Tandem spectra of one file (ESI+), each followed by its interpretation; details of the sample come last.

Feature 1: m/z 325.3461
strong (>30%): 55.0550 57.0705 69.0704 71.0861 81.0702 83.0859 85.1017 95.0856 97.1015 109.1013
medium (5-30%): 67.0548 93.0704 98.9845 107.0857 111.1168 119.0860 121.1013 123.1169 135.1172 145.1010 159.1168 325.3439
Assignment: Main product ions: 69.0704 C5H9+, 57.0705 C4H9+, 55.0550 C4H7+. Ion C22H45O+, likely [M+H]+ of C22H44O; structure open. (p = 0.94). tR 0.1 min.

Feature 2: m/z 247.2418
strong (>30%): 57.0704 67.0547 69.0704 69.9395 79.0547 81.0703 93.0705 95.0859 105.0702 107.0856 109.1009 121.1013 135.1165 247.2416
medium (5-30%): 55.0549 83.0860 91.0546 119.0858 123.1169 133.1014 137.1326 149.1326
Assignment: Fragment formulas: 109.1009 C8H13+, 107.0856 C8H11+, 95.0859 C7H11+, 93.0705 C7H9+, 81.0703 C6H9+, 67.0547 C5H7+. Ion formula C18H31+; adduct and structure open. (p = 0.99). tR 0.1 min.
Chance of each structure: 0.19 octadeca-3,6,9,12-tetraene, CCC=CCC=CCC=CCC=CCCCCC as [M+H]+ | 0.07 octadeca-7,9,12-trien-6-ol, CCCCCC=CCC=CC=CC(O)CCCCC as [M+H-H2O]+ | 0.74 something else

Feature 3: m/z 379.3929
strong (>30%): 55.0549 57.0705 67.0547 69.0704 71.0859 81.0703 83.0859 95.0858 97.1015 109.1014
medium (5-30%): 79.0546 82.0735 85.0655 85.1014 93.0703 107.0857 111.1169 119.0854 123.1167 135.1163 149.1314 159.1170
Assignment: Assigned ions: 95.0858 C7H11+, 69.0704 C5H9+. Ion formula C26H51O+; adduct and structure open. (p = 0.95). tR 0.1 min.

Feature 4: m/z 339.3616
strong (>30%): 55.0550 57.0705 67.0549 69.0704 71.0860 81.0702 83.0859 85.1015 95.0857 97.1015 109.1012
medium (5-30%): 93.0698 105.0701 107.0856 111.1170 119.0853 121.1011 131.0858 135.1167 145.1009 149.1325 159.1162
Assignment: Fragments: 95.0857 C7H11+, 69.0704 C5H9+, 57.0705 C4H9+, 55.0550 C4H7+. Ion C23H47O+, likely [M+H]+ of C23H46O; structure open. (p = 0.94). tR 0.1 min.

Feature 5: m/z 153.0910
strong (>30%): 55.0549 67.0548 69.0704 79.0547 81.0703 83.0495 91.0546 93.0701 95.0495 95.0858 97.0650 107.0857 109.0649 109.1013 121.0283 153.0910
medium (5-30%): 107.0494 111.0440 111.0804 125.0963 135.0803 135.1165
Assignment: Main product ions: 95.0858 C7H11+, 81.0703 C6H9+, 67.0548 C5H7+. Ion formula C9H13O2+; adduct and structure open. (p = 1.00). tR 0.2 min.

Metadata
Instrument: Q Exactive Plus
Run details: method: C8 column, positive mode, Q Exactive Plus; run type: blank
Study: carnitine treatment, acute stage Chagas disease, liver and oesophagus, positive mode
